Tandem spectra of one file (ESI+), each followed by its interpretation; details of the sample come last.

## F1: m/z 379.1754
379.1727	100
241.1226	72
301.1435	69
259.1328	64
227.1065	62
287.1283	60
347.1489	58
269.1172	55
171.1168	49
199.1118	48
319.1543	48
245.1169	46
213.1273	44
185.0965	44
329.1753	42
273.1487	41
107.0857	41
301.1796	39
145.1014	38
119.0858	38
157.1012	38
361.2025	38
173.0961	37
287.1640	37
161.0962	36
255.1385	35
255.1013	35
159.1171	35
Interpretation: No confident match or formula. It comes off at 8.8 min.

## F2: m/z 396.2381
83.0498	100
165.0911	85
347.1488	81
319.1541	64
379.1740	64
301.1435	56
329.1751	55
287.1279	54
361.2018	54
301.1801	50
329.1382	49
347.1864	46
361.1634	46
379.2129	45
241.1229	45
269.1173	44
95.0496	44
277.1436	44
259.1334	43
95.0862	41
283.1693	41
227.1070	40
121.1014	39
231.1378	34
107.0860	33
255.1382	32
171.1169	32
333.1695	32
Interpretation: Ion C21H34NO6+, likely [M+NH4]+ of C21H30O6; structure open. It comes off at 8.8 min.
Peaks: 83.0498: C5H7O+; 95.0496: C6H7O+; 95.0862: C7H11+; 107.0860: C8H11+; 121.1014: C9H13+; 165.0911: C10H13O2+; 171.1169: C13H15+; 231.1378: C15H19O2+ (loss of C6H15NO4); 277.1436: C16H21O4+ (loss of C5H13NO2); 283.1693: C19H23O2+ (loss of C2H11NO4); 301.1435: C18H21O4+ (loss of C3H13NO2); 301.1801: C19H25O3+ (loss of C2H9NO3); 319.1541: C18H23O5+ (loss of C3H11NO); 329.1751: C20H25O4+ (loss of CH9NO2); 333.1695: C19H25O5+ (loss of C2H9NO); 347.1864: C20H27O5+ (loss of CH7NO); 361.2018: C21H29O5+ (loss of H2O + NH3); 379.2129: C21H31O6+ (loss of NH3)

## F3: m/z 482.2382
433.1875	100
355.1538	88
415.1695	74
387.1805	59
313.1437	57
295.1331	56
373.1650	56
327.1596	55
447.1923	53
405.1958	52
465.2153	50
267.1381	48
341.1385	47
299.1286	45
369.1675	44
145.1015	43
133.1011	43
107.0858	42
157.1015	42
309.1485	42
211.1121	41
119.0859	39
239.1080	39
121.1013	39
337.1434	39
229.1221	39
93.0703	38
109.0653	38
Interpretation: Ion C24H36NO9+, likely [M+NH4]+ of C24H32O9; structure open. It comes off at 8.9 min.
Peaks: 93.0703: C7H9+; 107.0858: C8H11+; 109.0653: C7H9O+; 119.0859: C9H11+; 121.1013: C9H13+; 133.1011: C10H13+; 145.1015: C11H13+; 157.1015: C12H13+; 211.1121: C15H15O+; 229.1221: C15H17O2+; 239.1080: C16H15O2+; 337.1434: C21H21O4+ (loss of C3H15NO5); 355.1538: C21H23O5+ (loss of C3H13NO4); 373.1650: C21H25O6+ (loss of C3H11NO3); 387.1805: C22H27O6+ (loss of C2H9NO3); 433.1875: C23H29O8+ (loss of CH7NO)

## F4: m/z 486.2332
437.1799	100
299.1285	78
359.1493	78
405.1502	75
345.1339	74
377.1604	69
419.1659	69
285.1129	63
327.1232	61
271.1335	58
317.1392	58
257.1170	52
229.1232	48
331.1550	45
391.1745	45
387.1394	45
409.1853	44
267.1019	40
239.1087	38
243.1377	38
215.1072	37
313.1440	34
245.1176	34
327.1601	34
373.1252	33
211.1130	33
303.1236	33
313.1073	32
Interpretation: Ion C23H36NO10+, likely [M+NH4]+ of C23H32O10; structure open. It comes off at 8.9 min.
Peaks: 211.1130: C15H15O+; 215.1072: C14H15O2+; 229.1232: C15H17O2+; 243.1377: C16H19O2+; 245.1176: C15H17O3+; 257.1170: C16H17O3+; 267.1019: C17H15O3+; 327.1601: C20H23O4+ (loss of C3H13NO6); 359.1493: C20H23O6+ (loss of C3H13NO4); 377.1604: C20H25O7+ (loss of C3H11NO3); 391.1745: C21H27O7+ (loss of C2H9NO3); 409.1853: C21H29O8+ (loss of C2H7NO2); 437.1799: C22H29O9+ (loss of CH7NO)

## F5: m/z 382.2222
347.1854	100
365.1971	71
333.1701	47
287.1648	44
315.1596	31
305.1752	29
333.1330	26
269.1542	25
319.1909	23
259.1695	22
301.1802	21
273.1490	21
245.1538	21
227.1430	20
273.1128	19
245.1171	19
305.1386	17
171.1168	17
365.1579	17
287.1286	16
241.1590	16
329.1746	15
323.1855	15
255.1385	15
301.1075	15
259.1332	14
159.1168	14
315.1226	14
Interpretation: Ion C20H32NO6+, likely [M+NH4]+ of C20H28O6; structure open. It comes off at 8.9 min.
Peaks: 159.1168: C12H15+; 171.1168: C13H15+; 241.1590: C17H21O+ (loss of C3H11NO5); 245.1538: C16H21O2+ (loss of C4H11NO4); 255.1385: C17H19O2+ (loss of C3H13NO4); 259.1695: C17H23O2+ (loss of C3H9NO4); 269.1542: C18H21O2+ (loss of C2H11NO4); 273.1490: C17H21O3+ (loss of C3H11NO3); 287.1286: C17H19O4+ (loss of C3H13NO2); 287.1648: C18H23O3+ (loss of C2H9NO3); 301.1802: C19H25O3+ (loss of CH7NO3); 305.1386: C17H21O5+ (loss of C3H11NO); 305.1752: C18H25O4+ (loss of C2H7NO2); 315.1596: C19H23O4+ (loss of CH9NO2); 319.1909: C19H27O4+ (loss of CH5NO2); 323.1855: C18H27O5+ (loss of C2H5NO); 329.1746: C20H25O4+ (loss of 2 H2O + NH3); 333.1701: C19H25O5+ (loss of CH7NO); 347.1854: C20H27O5+ (loss of H2O + NH3); 365.1971: C20H29O6+ (loss of NH3)

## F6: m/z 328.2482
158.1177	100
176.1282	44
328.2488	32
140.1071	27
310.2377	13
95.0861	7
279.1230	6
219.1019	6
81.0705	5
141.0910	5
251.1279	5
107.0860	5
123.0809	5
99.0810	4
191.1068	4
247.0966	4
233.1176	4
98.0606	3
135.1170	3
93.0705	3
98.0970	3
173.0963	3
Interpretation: Level 3: C18H33NO4 | [M+H]+ | CC(C)CC1NC(=O)CCCCCCCC(C)OC(=O)CC1O or isomer. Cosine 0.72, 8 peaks. It comes off at 8.9 min.
Peaks: 107.0860: C8H11+; 123.0809: C8H11O+; 135.1170: C10H15+ (loss of C8H19NO4); 140.1071: C8H14NO+ (loss of C10H20O3); 158.1177: C8H16NO2+ (loss of C10H18O2); 176.1282: C8H18NO3+ (loss of C10H16O); 310.2377: C18H32NO3+ (loss of H2O); 328.2488: precursor

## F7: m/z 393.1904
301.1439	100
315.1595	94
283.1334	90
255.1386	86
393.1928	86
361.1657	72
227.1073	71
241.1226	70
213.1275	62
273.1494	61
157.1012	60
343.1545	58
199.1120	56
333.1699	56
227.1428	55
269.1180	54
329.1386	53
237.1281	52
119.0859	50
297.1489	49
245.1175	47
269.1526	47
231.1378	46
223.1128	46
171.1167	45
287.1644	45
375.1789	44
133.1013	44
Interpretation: Composition C21H29O7+; not identified further. It comes off at 9.0 min.
Peaks: 119.0859: C9H11+; 133.1013: C10H13+; 157.1012: C12H13+; 171.1167: C13H15+; 199.1120: C14H15O+ (loss of C7H14O6); 213.1275: C15H17O+ (loss of C6H12O6); 227.1073: C15H15O2+ (loss of C6H14O5); 227.1428: C16H19O+ (loss of C5H10O6); 231.1378: C15H19O2+ (loss of C6H10O5); 241.1226: C16H17O2+ (loss of C5H12O5); 245.1175: C15H17O3+ (loss of C6H12O4); 255.1386: C17H19O2+ (loss of C4H10O5); 273.1494: C17H21O3+ (loss of C4H8O4); 283.1334: C18H19O3+ (loss of C3H10O4); 287.1644: C18H23O3+ (loss of C3H6O4); 297.1489: C19H21O3+ (loss of C2H8O4); 301.1439: C18H21O4+ (loss of C3H8O3); 315.1595: C19H23O4+ (loss of C2H6O3); 329.1386: C19H21O5+ (loss of C2H8O2); 333.1699: C19H25O5+ (loss of C2H4O2); 343.1545: C20H23O5+ (loss of CH6O2); 361.1657: C20H25O6+ (loss of CH4O); 393.1928: precursor

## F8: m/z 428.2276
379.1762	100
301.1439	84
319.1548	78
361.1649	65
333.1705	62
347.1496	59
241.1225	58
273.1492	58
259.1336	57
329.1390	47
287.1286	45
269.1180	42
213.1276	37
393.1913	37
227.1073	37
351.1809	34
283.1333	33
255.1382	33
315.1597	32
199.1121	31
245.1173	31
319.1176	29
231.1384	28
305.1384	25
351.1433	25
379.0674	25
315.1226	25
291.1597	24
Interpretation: Ion C21H34NO8+, likely [M+NH4]+ of C21H30O8; structure open. It comes off at 9.0 min.
Peaks: 199.1121: C14H15O+; 213.1276: C15H17O+; 227.1073: C15H15O2+; 231.1384: C15H19O2+ (loss of C6H15NO6); 283.1333: C18H19O3+ (loss of C3H15NO5); 291.1597: C17H23O4+ (loss of C4H11NO4); 301.1439: C18H21O4+ (loss of C3H13NO4); 315.1226: C18H19O5+ (loss of C3H15NO3); 315.1597: C19H23O4+ (loss of C2H11NO4); 319.1548: C18H23O5+ (loss of C3H11NO3); 329.1390: C19H21O5+ (loss of C2H13NO3); 333.1705: C19H25O5+ (loss of C2H9NO3); 347.1496: C19H23O6+ (loss of C2H11NO2); 351.1433: C18H23O7+ (loss of C3H11NO); 351.1809: C19H27O6+ (loss of C2H7NO2); 361.1649: C20H25O6+ (loss of CH9NO2); 379.1762: C20H27O7+ (loss of CH7NO); 393.1913: C21H29O7+ (loss of H2O + NH3)

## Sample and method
Source given for the study: environmental samples
MS platform: Q Exactive
Preparation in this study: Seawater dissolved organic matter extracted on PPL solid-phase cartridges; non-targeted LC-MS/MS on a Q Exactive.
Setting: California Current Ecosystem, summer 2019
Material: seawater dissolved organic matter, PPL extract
Extract: PPL solid-phase extraction
Data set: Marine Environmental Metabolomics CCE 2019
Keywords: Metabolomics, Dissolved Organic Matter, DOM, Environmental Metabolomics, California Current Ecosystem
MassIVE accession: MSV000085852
